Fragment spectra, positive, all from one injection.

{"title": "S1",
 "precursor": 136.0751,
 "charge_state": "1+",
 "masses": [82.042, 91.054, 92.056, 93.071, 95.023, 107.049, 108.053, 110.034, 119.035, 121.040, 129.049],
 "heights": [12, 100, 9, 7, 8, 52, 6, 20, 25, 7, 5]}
Composition C8H10NO+; not identified further. Possibly formed in the source. Retention time: 21 s.
Peaks: m/z 107.049 C7H7O+ (loss of CH3N); m/z 91.054 C7H7+ (loss of CH3NO)

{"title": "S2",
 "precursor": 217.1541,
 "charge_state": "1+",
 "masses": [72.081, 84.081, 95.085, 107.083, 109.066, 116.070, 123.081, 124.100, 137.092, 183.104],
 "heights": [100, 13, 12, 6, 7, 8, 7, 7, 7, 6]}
Likely formula C10H20N2O3 ([M+H]+, ion C10H21N2O3+). Likely class: Carboxylic acids and derivatives. Retention time: 30 s.
Structure candidates for C10H20N2O3 [M+H]+, most likely first: Valylvaline, CC(C)C(N)C(=O)NC(C(=O)O)C(C)C 0.16; something else 0.84
Peaks: m/z 137.092 C4H13N2O3+ (loss of C6H8); m/z 116.070 C5H10NO2+ (loss of C5H11NO); m/z 95.085 C7H11+ (loss of C3H10N2O3); m/z 84.081 C5H10N+ (loss of C5H11NO3); m/z 72.081 C4H10N+ (loss of C6H11NO3)

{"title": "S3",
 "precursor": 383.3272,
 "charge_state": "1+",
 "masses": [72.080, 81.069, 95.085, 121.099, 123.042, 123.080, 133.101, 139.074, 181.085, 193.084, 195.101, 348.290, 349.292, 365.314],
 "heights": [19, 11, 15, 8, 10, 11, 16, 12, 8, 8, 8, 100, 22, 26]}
Tentative composition C22H43N2O3+. Retention time: 327 s.
Peaks: m/z 365.314 C22H41N2O2+ (loss of H2O); m/z 348.290 C22H38NO2+ (loss of H2O + NH3); m/z 139.074 C8H11O2+; m/z 133.101 C10H13+; m/z 95.085 C7H11+; m/z 81.069 C6H9+; m/z 72.080 C4H10N+

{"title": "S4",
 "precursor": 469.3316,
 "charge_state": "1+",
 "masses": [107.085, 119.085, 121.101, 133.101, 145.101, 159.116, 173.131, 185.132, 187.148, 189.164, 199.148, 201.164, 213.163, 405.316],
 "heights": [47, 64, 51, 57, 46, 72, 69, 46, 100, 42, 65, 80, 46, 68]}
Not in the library, but it fragments like a known compound (C=C(C)C1CCC2(C(=O)O)CCC3(C)C(CCC4C5(C)CCC(=O)C(C)(C)C5C(O)CC43C)C12) offset by -2.0157 = -H2. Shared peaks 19, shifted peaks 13. Likely C30H44O4, observed as [M+H]+. Reads as two fewer hydrogens (one more ring or double bond). The scaffold is a hypothesis. Retention time: 335 s.
Peaks: m/z 213.163 C16H21+; m/z 201.164 C15H21+; m/z 199.148 C15H19+; m/z 189.164 C14H21+; m/z 187.148 C14H19+; m/z 185.132 C14H17+; m/z 173.131 C13H17+; m/z 159.116 C12H15+; m/z 145.101 C11H13+; m/z 133.101 C10H13+; m/z 119.085 C9H11+; m/z 107.085 C8H11+

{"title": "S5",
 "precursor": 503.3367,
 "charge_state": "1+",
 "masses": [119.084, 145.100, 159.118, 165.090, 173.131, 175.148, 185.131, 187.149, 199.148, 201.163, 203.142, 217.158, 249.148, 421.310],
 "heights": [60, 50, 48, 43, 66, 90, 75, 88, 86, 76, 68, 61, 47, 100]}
Composition C30H47O6+; not identified further. Retention time: 345 s.
Peaks: m/z 421.310 C29H41O2+ (loss of CH6O4); m/z 249.148 C15H21O3+; m/z 217.158 C15H21O+; m/z 203.142 C14H19O+; m/z 201.163 C15H21+; m/z 199.148 C15H19+; m/z 185.131 C14H17+; m/z 175.148 C13H19+; m/z 173.131 C13H17+; m/z 165.090 C10H13O2+; m/z 145.100 C11H13+; m/z 119.084 C9H11+

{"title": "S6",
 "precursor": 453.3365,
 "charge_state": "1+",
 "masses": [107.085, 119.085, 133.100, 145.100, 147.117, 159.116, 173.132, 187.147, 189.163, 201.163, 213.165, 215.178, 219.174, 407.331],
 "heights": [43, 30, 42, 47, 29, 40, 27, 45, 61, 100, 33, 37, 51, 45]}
Composition C30H45O3+; not identified further. Likely class: Prenol lipids. Retention time: 366 s.
Peaks: m/z 407.331 C29H43O+ (loss of CH2O2); m/z 219.174 C15H23O+; m/z 215.178 C16H23+; m/z 201.163 C15H21+; m/z 189.163 C14H21+; m/z 187.147 C14H19+; m/z 173.132 C13H17+; m/z 159.116 C12H15+; m/z 147.117 C11H15+; m/z 145.100 C11H13+; m/z 133.100 C10H13+; m/z 119.085 C9H11+; m/z 107.085 C8H11+

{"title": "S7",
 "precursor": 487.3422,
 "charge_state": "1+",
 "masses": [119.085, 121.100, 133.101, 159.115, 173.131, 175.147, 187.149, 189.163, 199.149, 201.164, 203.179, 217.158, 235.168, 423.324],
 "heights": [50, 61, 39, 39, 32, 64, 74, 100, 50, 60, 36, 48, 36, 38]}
Composition C30H47O5+; not identified further. Likely class: Prenol lipids. Retention time: 394 s.
Peaks: m/z 423.324 C29H43O2+ (loss of CH2O2 + H2O); m/z 235.168 C15H23O2+; m/z 217.158 C15H21O+; m/z 203.179 C15H23+; m/z 201.164 C15H21+; m/z 189.163 C14H21+; m/z 175.147 C13H19+; m/z 173.131 C13H17+; m/z 159.115 C12H15+; m/z 133.101 C10H13+; m/z 119.085 C9H11+

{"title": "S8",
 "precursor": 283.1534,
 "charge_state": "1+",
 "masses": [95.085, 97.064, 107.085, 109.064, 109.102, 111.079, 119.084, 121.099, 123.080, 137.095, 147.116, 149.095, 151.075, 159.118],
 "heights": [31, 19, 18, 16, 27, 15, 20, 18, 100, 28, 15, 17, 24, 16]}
Composition C15H23O5+; not identified further. Retention time: 616 s.
Peaks: m/z 151.075 C9H11O2+ (loss of C6H12O3); m/z 149.095 C10H13O+ (loss of C5H10O4); m/z 147.116 C11H15+ (loss of C4H8O5); m/z 137.095 C9H13O+ (loss of C6H10O4); m/z 119.084 C9H11+ (loss of C6H12O5); m/z 109.064 C7H9O+ (loss of C8H14O4); m/z 107.085 C8H11+ (loss of C7H12O5); m/z 97.064 C6H9O+ (loss of C9H14O4); m/z 95.085 C7H11+ (loss of C8H12O5)

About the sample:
Study organism: Homo sapiens
Mass spectrometer: maXis
Study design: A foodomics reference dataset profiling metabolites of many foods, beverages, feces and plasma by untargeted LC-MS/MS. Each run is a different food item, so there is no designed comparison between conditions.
Extract: ethanol
Method: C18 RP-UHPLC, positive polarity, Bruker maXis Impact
Data set: CIAO C18-LC-MS/MS Positive Polarity
Keywords: fecal, plasma, food
